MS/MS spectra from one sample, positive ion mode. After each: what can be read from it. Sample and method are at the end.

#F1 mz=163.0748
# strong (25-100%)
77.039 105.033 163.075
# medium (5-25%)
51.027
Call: Ion formula C10H11O2+; adduct and structure open. It comes off at 1.0 min.
Chance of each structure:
- Allyl benzoate, C=CCOC(=O)c1ccccc1 as [M+H]+: 0.32
- Benzoylacetone, CC(=O)CC(=O)c1ccccc1 as [M+H]+: 0.07
- cyclopropyl benzoate, O=C(OC1CC1)c1ccccc1 as [M+H]+: 0.04
- 3-hydroxypropyl benzoate, O=C(OCCCO)c1ccccc1 as [M+H-H2O]+: 0.03
- 2-hydroxypropyl benzoate, CC(O)COC(=O)c1ccccc1 as [M+H-H2O]+: 0.03
- other: 0.51
Peak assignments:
- 77.039 C6H5+
- 105.033 C7H5O+
- 163.075 precursor

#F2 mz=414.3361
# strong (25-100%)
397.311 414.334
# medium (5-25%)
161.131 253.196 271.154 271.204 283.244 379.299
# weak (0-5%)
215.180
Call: Ion formula C27H44NO2+; adduct and structure open. It comes off at 1.5 min.
Peak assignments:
- 215.180 C16H23+
- 253.196 C19H25+
- 271.204 C19H27O+
- 379.299 C27H39O+
- 397.311 C27H41O2+
- 414.334 precursor

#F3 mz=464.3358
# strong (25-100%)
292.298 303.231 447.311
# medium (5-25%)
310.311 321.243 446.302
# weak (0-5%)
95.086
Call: Best ion formula, uncertain: C27H46NO5+. It comes off at 2.0 min.
Peak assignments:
- 95.086 C7H11+
- 292.298 C20H38N+
- 303.231 C20H31O2+
- 310.311 C20H40NO+
- 321.243 C20H33O3+
- 447.311 C27H43O5+

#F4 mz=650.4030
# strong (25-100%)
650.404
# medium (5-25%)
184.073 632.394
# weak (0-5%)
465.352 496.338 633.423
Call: Likely formula C32H60NO10P ([M+H]+, ion C32H61NO10P+). Class: Glycerophospholipids. It comes off at 1.6 min.
Peak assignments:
- 184.073 C5H15NO4P+
- 632.394 C32H59NO9P+
- 650.404 precursor

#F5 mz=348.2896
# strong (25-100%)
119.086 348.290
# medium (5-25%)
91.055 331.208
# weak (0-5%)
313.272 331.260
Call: Ion formula C22H38NO2+; adduct and structure open. It comes off at 2.0 min.
Peak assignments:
- 91.055 C7H7+
- 119.086 C9H11+
- 348.290 precursor

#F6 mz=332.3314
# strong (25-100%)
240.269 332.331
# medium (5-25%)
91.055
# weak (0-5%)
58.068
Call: [M]+ of C23H42N: Benzyl-dimethyl-tetradecylammonium, CCCCCCCCCCCCCC[N+](C)(C)Cc1ccccc1, or an isomer much like it. Class: Benzene and substituted derivatives. It comes off at 1.3 min.
Chance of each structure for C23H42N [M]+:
- Benzyl-dimethyl-tetradecylammonium, CCCCCCCCCCCCCC[N+](C)(C)Cc1ccccc1: 0.97
- other: 0.03
Peak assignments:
- 91.055 C7H7+
- 240.269 C16H34N+
- 332.331 precursor

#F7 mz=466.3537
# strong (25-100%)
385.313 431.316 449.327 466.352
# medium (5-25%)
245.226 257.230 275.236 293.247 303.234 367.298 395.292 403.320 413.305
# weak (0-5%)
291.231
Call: Likely formula C27H44O5 ([M+NH4]+, ion C27H48NO5+). It comes off at 1.0 min.
Peak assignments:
- 245.226 C18H29+
- 275.236 C19H31O+
- 291.231 C19H31O2+
- 293.247 C19H33O2+
- 303.234 C20H31O2+
- 367.298 C26H39O+
- 385.313 C26H41O2+
- 395.292 C27H39O2+
- 403.320 C26H43O3+
- 413.305 C27H41O3+
- 431.316 C27H43O4+
- 449.327 C27H45O5+
- 466.352 precursor

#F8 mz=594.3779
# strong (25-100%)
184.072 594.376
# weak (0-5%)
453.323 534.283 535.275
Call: Ion formula C29H57NO9P+; adduct and structure open. Class: Glycerophospholipids. It comes off at 1.5 min.
Peak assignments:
- 184.072 C5H15NO4P+
- 453.323 C26H45O6+
- 594.376 precursor

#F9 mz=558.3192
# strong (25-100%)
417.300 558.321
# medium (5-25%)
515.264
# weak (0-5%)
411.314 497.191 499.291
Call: Ion formula C28H49NO8P+; adduct and structure open. Class: Glycerophospholipids. It comes off at 2.0 min.
Peak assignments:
- 417.300 C26H41O4+
- 558.321 precursor

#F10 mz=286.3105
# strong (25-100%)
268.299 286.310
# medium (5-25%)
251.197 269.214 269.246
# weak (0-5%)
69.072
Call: Likely formula C18H39NO ([M+H]+, ion C18H40NO+). It comes off at 1.9 min.
Peak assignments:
- 268.299 C18H38N+
- 286.310 precursor

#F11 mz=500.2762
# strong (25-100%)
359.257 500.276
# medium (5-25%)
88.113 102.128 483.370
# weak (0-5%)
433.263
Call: Lipid: LPE 20:5 (C25H42NO7P, [M+H]+). It comes off at 1.1 min.
Peak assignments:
- 88.113 C5H14N+
- 102.128 C6H16N+
- 359.257 C23H35O3+
- 500.276 precursor

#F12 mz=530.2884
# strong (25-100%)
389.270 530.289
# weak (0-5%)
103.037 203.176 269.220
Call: Ion formula C26H45NO8P+; adduct and structure open. Class: Glycerophospholipids. It comes off at 1.5 min.
Peak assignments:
- 389.270 C24H37O4+
- 530.289 precursor

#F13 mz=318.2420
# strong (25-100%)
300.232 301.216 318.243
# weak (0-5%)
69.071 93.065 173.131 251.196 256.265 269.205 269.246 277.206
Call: Ion formula C20H32NO2+; adduct and structure open. It comes off at 1.7 min.
Peak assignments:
- 69.071 C5H9+
- 300.232 C20H30NO+
- 301.216 C20H29O2+
- 318.243 precursor

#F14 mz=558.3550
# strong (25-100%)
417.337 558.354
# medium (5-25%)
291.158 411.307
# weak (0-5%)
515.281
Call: LPE 24:4, C29H52NO7P, [M+H]+; lysophosphatidylethanolamine by its class-specific fragments. Double-bond position and branching are not determined. It comes off at 2.3 min.
Peak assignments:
- 291.158 C17H23O4+
- 417.337 C27H45O3+
- 558.354 precursor

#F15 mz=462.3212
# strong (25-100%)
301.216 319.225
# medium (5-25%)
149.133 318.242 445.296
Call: Ion formula C27H44NO5+; adduct and structure open. It comes off at 1.7 min.
Peak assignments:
- 149.133 C11H17+
- 301.216 C20H29O2+
- 318.242 C20H32NO2+
- 319.225 C20H31O3+
- 445.296 C27H41O5+

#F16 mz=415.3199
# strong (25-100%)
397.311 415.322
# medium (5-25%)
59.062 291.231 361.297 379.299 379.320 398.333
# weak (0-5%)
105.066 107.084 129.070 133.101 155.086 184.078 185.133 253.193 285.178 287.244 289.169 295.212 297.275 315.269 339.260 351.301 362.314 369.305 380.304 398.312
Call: Ion formula C27H43O3+; adduct and structure open. It comes off at 1.9 min.
Peak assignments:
- 129.070 C10H9+
- 133.101 C10H13+
- 155.086 C12H11+
- 185.133 C14H17+
- 253.193 C19H25+
- 291.231 C19H31O2+
- 315.269 C22H35O+
- 379.299 C27H39O+
- 397.311 C27H41O2+
- 415.322 precursor

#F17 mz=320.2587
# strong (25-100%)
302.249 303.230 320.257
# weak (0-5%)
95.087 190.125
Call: Ion formula C20H34NO2+; adduct and structure open. It comes off at 2.3 min.
Peak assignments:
- 95.087 C7H11+
- 302.249 C20H32NO+
- 303.230 C20H31O2+
- 320.257 precursor

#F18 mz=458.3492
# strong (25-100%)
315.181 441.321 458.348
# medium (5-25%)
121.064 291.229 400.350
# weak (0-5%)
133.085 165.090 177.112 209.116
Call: Likely formula C25H44O6 ([M+NH4]+, ion C25H48NO6+). Class: Benzene and substituted derivatives. It comes off at 1.5 min.
Chance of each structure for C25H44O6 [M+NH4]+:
- CCCCCCC(C)(C)c1ccc(OCCOCCOCCOCCOCCO)cc1: 0.50
- CCCCCCCCCc1ccc(OCCOCCOCCOCCOCCO)cc1: 0.06
- CCC(C)CCC(CC)c1ccc(OCCOCCOCCOCCOCCO)cc1: 0.04
- CCCCCC(C)(CC)c1ccc(OCCOCCOCCOCCOCCO)cc1: 0.04
- other: 0.36
Peak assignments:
- 121.064 C8H9O+
- 165.090 C10H13O2+
- 209.116 C12H17O3+
- 315.181 C16H27O6+
- 441.321 C25H45O6+
- 458.348 precursor

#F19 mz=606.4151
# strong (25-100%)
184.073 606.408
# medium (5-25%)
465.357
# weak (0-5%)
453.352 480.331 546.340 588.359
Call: [M+H]+ of PC 23:1, C31H60NO8P. It comes off at 2.2 min.
Peak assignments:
- 184.073 C5H15NO4P+
- 465.357 C28H49O5+
- 606.408 precursor

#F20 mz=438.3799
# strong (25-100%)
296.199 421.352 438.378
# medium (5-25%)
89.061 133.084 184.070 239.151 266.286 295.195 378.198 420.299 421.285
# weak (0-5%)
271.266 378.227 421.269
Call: Likely formula C23H48O6 ([M+NH4]+, ion C23H52NO6+). Class: Organooxygen compounds. It comes off at 2.2 min.
Chance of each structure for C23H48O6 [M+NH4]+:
- 2-[2-[2-[2-(2-tridecoxyethoxy)ethoxy]ethoxy]ethoxy]ethanol, CCCCCCCCCCCCCOCCOCCOCCOCCOCCO: 0.30
- other: 0.70
Peak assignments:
- 239.151 C10H23O6+
- 421.352 C23H49O6+
- 438.378 precursor

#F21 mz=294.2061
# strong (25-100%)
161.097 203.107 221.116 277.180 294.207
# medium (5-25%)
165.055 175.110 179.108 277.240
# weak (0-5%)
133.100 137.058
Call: Ion formula C17H28NO3+; adduct and structure open. It comes off at 0.9 min.
Peak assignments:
- 133.100 C10H13+
- 161.097 C11H13O+
- 165.055 C9H9O3+
- 175.110 C12H15O+
- 179.108 C11H15O2+
- 221.116 C13H17O3+
- 277.180 C17H25O3+
- 294.207 precursor

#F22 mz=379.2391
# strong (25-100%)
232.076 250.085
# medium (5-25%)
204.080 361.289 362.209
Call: C24H27NO2, seen as [M+NH4]+; assigned to Octocrylene, CCCCC(CC)COC(=O)C(C#N)=C(c1ccccc1)c1ccccc1. Class: Benzene and substituted derivatives. It comes off at 2.0 min.
Chance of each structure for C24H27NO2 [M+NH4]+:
- Octocrylene, CCCCC(CC)COC(=O)C(C#N)=C(c1ccccc1)c1ccccc1: 0.93
- other: 0.07
Peak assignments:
- 204.080 C15H10N+ (*C(C#N)=C(c1ccccc1)c1ccccc1)
- 250.085 C16H12NO2+ (*OC(=O)C(C#N)=C(c1ccccc1)c1ccccc1)
- 362.209 C24H28NO2+

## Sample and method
Species: Mus musculus
Genotype: RAGE knockout
Method: QTOF positive mode
Material: macrophages
Data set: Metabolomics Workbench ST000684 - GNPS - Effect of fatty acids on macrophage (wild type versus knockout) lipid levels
